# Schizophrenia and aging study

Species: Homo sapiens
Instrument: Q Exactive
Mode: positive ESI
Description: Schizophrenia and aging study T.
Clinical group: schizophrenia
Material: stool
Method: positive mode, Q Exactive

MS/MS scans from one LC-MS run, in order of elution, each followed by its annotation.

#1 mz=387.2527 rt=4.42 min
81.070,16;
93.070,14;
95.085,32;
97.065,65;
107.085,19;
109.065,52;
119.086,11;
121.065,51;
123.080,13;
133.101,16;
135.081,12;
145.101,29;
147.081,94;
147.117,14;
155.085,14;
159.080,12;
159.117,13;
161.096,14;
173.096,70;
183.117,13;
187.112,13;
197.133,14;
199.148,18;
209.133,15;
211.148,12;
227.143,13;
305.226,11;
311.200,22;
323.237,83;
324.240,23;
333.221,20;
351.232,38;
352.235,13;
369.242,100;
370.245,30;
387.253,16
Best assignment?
C24H35O4+; most likely C24H34O4 as [M+H]+. No structure assigned. Class: Steroids and steroid derivatives.
Possible structures for C24H34O4 [M+H]+ (probability): 7alpha-Hydroxy-3-oxochola-1,4-dien-24-oic Acid, CC(CCC(=O)O)C1CCC2C3C(O)CC4=CC(=O)C=CC4(C)C3CCC12C: 18% | CC(CCC(=O)O)C1CCC2C3CC(O)C4=CC(=O)C=CC4(C)C3CCC12C: 9% | 12alpha-Hydroxy-3-oxochola-1,4-dien-24-oic Acid, CC(CCC(=O)O)C1CCC2C3CCC4=CC(=O)C=CC4(C)C3CC(O)C12C: 5% | none of these: 68%
Peak assignments: 81.070 = C6H9+ | 93.070 = C7H9+ | 95.085 = C7H11+ | 97.065 = C6H9O+ | 107.085 = C8H11+ | 109.065 = C7H9O+ | 119.086 = C9H11+ | 121.065 = C8H9O+ | 123.080 = C8H11O+ | 133.101 = C10H13+ | 135.081 = C9H11O+ | 145.101 = C11H13+ | 147.081 = C10H11O+ | 147.117 = C11H15+ | 155.085 = C12H11+ | 159.080 = C11H11O+ | 159.117 = C12H15+ | 161.096 = C11H13O+ | 173.096 = C12H13O+ | 183.117 = C14H15+ | 187.112 = C13H15O+ | 197.133 = C15H17+ | 199.148 = C15H19+ | 209.133 = C16H17+ | 211.148 = C16H19+ | 227.143 = C16H19O+ | 305.226 = C23H29+ (loss of CH6O4) | 311.200 = C21H27O2+ (loss of C3H8O2) | 323.237 = C23H31O+ (loss of CH2O2 + H2O) | 333.221 = C24H29O+ (loss of 3 H2O) | 351.232 = C24H31O2+ (loss of 2 H2O) | 369.242 = C24H33O3+ (loss of H2O) | 387.253 = C24H35O4+ precursor

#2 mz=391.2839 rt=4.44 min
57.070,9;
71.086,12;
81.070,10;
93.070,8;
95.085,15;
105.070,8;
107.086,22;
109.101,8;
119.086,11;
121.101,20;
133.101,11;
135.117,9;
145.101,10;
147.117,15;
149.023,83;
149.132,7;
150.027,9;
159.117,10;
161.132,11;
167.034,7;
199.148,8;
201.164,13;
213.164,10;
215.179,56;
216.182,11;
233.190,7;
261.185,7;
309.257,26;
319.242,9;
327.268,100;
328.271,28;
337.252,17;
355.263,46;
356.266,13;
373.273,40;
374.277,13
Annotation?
C24H39O4+; most likely C24H38O4 as [M+H]+. No structure assigned. Class: Steroids and steroid derivatives.
Possible structures for C24H38O4 [M+H]+ (probability): Apocholic acid, CC(CCC(=O)O)C1CCC2=C3CCC4CC(O)CCC4(C)C3CC(O)C21C: 46% | 7beta-Hydroxy-12-oxo-5beta-cholan-24-oic Acid, CC(CCC(=O)O)C1CCC2C3C(O)CC4CCCCC4(C)C3CC(=O)C12C: 7% | CC(CC(O)C(=O)O)C1CCC2C3CCC4CCCCC4(C)C3CC(=O)C12C: 5% | 3beta-Hydroxy-11-oxo-5beta-cholan-24-oic Acid, CC(CCC(=O)O)C1CCC2C3CCC4CC(O)CCC4(C)C3C(=O)CC12C: 5% | CCCC(C)C1C(=O)C(O)C2C3CCC4CCCCC4(C(=O)O)C3CCC12C: 4% | none of these: 33%
Peak assignments: 57.070 = C4H9+ | 71.086 = C5H11+ | 81.070 = C6H9+ | 93.070 = C7H9+ | 95.085 = C7H11+ | 105.070 = C8H9+ | 107.086 = C8H11+ | 109.101 = C8H13+ | 119.086 = C9H11+ | 121.101 = C9H13+ | 133.101 = C10H13+ | 135.117 = C10H15+ | 145.101 = C11H13+ | 147.117 = C11H15+ | 149.023 = C8H5O3+ | 149.132 = C11H17+ | 159.117 = C12H15+ | 161.132 = C12H17+ | 167.034 = C8H7O4+ | 199.148 = C15H19+ | 201.164 = C15H21+ | 213.164 = C16H21+ | 215.179 = C16H23+ | 233.190 = C16H25O+ | 261.185 = C17H25O2+ | 309.257 = C23H33+ (loss of CH6O4) | 319.242 = C24H31+ (loss of H8O4) | 327.268 = C23H35O+ (loss of CH2O2 + H2O) | 337.252 = C24H33O+ (loss of 3 H2O) | 355.263 = C24H35O2+ (loss of 2 H2O) | 373.273 = C24H37O3+ (loss of H2O)

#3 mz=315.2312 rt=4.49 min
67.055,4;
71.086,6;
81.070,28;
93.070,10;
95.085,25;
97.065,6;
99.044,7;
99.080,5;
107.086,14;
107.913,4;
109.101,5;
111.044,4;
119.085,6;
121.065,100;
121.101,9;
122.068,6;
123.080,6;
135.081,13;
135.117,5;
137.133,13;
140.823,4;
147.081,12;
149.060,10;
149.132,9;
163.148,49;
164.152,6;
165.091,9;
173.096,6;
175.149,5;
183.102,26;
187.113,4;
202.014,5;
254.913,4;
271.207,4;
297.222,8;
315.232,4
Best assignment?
C21H31O2+; most likely C21H30O2 as [M+H]+. No structure assigned. Class: Steroids and steroid derivatives.
Possible structures for C21H30O2 [M+H]+ (probability): CC(O)C1CCC2C3CCC4=CC(=O)C=CC4(C)C3CCC12C (in silico): 11% | CCC1(O)CCC2C3CCC4=CC(=O)C=CC4(C)C3CCC21C: 6% | none of these: 83%
Peak assignments: 67.055 = C5H7+ | 71.086 = C5H11+ | 81.070 = C6H9+ | 93.070 = C7H9+ | 95.085 = C7H11+ | 97.065 = C6H9O+ | 99.044 = C5H7O2+ | 99.080 = C6H11O+ | 107.086 = C8H11+ | 109.101 = C8H13+ | 111.044 = C6H7O2+ | 119.085 = C9H11+ | 121.065 = C8H9O+ | 121.101 = C9H13+ | 123.080 = C8H11O+ | 135.081 = C9H11O+ | 135.117 = C10H15+ | 137.133 = C10H17+ | 147.081 = C10H11O+ | 149.060 = C9H9O2+ | 149.132 = C11H17+ | 163.148 = C12H19+ | 165.091 = C10H13O2+ | 173.096 = C12H13O+ | 175.149 = C13H19+ | 187.113 = C13H15O+ | 271.207 = C19H27O+ (loss of C2H4O) | 297.222 = C21H29O+ (loss of H2O) | 315.232 = C21H31O2+ precursor

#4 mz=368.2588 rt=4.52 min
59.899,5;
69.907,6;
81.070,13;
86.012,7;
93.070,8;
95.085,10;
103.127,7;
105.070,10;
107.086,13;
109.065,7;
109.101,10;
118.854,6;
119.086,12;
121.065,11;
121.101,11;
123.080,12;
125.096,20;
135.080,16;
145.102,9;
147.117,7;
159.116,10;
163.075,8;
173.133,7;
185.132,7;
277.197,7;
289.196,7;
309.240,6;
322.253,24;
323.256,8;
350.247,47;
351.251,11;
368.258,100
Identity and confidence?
Tentative composition C24H34NO2+.
Peak assignments: 81.070 = C6H9+ | 93.070 = C7H9+ | 95.085 = C7H11+ | 105.070 = C8H9+ | 107.086 = C8H11+ | 109.065 = C7H9O+ | 109.101 = C8H13+ | 119.086 = C9H11+ | 121.065 = C8H9O+ | 121.101 = C9H13+ | 123.080 = C8H11O+ | 125.096 = C8H13O+ | 135.080 = C9H11O+ | 145.102 = C11H13+ | 147.117 = C11H15+ | 159.116 = C12H15+ | 163.075 = C10H11O2+ | 173.133 = C13H17+ | 185.132 = C14H17+ | 289.196 = C22H25+ (loss of C2H9NO2) | 322.253 = C23H32N+ (loss of CH2O2) | 350.247 = C24H32NO+ (loss of H2O) | 368.258 = C24H34NO2+ precursor

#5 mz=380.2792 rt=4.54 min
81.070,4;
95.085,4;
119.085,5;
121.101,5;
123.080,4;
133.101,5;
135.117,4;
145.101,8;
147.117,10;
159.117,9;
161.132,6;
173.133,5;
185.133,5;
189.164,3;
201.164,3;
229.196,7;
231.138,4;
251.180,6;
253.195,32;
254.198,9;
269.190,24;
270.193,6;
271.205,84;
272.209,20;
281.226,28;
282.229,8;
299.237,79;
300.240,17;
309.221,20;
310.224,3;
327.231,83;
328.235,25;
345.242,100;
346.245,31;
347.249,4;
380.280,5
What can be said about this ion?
C22H38NO4+; most likely C22H34O4 as [M+NH4]+. No structure assigned. Class: Steroids and steroid derivatives.
Possible structures for C22H34O4 [M+NH4]+ (probability): CC(C(=O)O)C1CCC2C3CCC4CC(O)CCC4(C)C3C(=O)CC12C: 17% | none of these: 83%
Peak assignments: 119.085 = C9H11+ | 121.101 = C9H13+ | 133.101 = C10H13+ | 135.117 = C10H15+ | 145.101 = C11H13+ | 147.117 = C11H15+ | 159.117 = C12H15+ | 161.132 = C12H17+ | 173.133 = C13H17+ | 185.133 = C14H17+ | 229.196 = C17H25+ | 251.180 = C19H23+ | 253.195 = C19H25+ | 269.190 = C19H25O+ | 271.205 = C19H27O+ | 281.226 = C21H29+ (loss of CH9NO4) | 299.237 = C21H31O+ (loss of CH7NO3) | 309.221 = C22H29O+ (loss of H9NO3) | 327.231 = C22H31O2+ (loss of 2 H2O + NH3) | 345.242 = C22H33O3+ (loss of H2O + NH3) | 380.280 = C22H38NO4+ precursor

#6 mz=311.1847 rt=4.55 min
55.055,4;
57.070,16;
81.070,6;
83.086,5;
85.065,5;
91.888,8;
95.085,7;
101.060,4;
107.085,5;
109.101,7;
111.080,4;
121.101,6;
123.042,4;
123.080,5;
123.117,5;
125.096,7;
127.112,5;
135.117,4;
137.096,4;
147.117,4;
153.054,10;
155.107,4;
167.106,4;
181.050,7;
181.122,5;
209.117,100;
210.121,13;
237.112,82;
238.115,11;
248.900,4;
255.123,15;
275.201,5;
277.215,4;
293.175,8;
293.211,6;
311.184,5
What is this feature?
Composition C17H27O5+; not identified further.
Peak assignments: 57.070 = C4H9+ | 81.070 = C6H9+ | 83.086 = C6H11+ | 85.065 = C5H9O+ | 95.085 = C7H11+ | 101.060 = C5H9O2+ | 107.085 = C8H11+ | 109.101 = C8H13+ | 111.080 = C7H11O+ | 121.101 = C9H13+ | 123.080 = C8H11O+ | 123.117 = C9H15+ | 125.096 = C8H13O+ | 127.112 = C8H15O+ | 137.096 = C9H13O+ | 153.054 = C8H9O3+ | 167.106 = C10H15O2+ | 181.050 = C9H9O4+ | 181.122 = C11H17O2+ | 209.117 = C12H17O3+ | 237.112 = C13H17O4+ (loss of C4H10O) | 255.123 = C13H19O5+ (loss of C4H8) | 293.175 = C17H25O4+ (loss of H2O) | 311.184 = C17H27O5+ precursor

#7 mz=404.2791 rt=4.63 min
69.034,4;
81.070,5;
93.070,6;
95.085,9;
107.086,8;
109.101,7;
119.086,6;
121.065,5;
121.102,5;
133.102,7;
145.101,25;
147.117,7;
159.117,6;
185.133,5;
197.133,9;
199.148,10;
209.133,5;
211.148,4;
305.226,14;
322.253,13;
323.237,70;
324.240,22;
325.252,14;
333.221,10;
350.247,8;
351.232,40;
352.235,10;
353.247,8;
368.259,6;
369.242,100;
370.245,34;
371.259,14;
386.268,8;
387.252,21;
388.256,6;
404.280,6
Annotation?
Composition C24H38NO4+; not identified further. Class: Steroids and steroid derivatives.
Peak assignments: 69.034 = C4H5O+ | 81.070 = C6H9+ | 93.070 = C7H9+ | 95.085 = C7H11+ | 107.086 = C8H11+ | 109.101 = C8H13+ | 119.086 = C9H11+ | 121.065 = C8H9O+ | 121.102 = C9H13+ | 133.102 = C10H13+ | 145.101 = C11H13+ | 147.117 = C11H15+ | 159.117 = C12H15+ | 185.133 = C14H17+ | 197.133 = C15H17+ | 199.148 = C15H19+ | 209.133 = C16H17+ | 211.148 = C16H19+ | 305.226 = C23H29+ (loss of CH9NO4) | 322.253 = C23H32N+ (loss of CH6O4) | 323.237 = C23H31O+ (loss of CH7NO3) | 325.252 = C23H33O+ (loss of CH5NO3) | 333.221 = C24H29O+ (loss of H9NO3) | 350.247 = C24H32NO+ (loss of 3 H2O) | 351.232 = C24H31O2+ (loss of 2 H2O + NH3) | 368.259 = C24H34NO2+ (loss of 2 H2O) | 369.242 = C24H33O3+ (loss of H2O + NH3) | 386.268 = C24H36NO3+ (loss of H2O) | 387.252 = C24H35O4+ (loss of NH3) | 404.280 = C24H38NO4+ precursor

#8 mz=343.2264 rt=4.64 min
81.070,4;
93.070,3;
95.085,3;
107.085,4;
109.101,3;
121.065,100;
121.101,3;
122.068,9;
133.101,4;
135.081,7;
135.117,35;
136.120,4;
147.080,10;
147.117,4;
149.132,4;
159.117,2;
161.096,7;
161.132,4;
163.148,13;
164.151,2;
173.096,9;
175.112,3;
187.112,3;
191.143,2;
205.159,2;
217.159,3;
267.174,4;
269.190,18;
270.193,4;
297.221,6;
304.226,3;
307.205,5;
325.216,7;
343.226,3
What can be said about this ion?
C22H31O3+; most likely C22H30O3 as [M+H]+. No structure assigned. Class: Steroids and steroid derivatives.
Possible structures for C22H30O3 [M+H]+ (probability): 3-oxo-23,24-bisnorchola-1,4-dien-22-oate, CC(C(=O)O)C1CCC2C3CCC4=CC(=O)C=CC4(C)C3CCC12C: 34% | none of these: 66%
Peak assignments: 81.070 = C6H9+ | 121.065 = C8H9O+ | 135.081 = C9H11O+ | 135.117 = C10H15+ | 147.080 = C10H11O+ | 161.096 = C11H13O+ | 163.148 = C12H19+ | 173.096 = C12H13O+ | 269.190 = C19H25O+ (loss of C3H6O2) | 297.221 = C21H29O+ (loss of CH2O2) | 307.205 = C22H27O+ (loss of 2 H2O) | 325.216 = C22H29O2+ (loss of H2O) | 343.226 = C22H31O3+ precursor
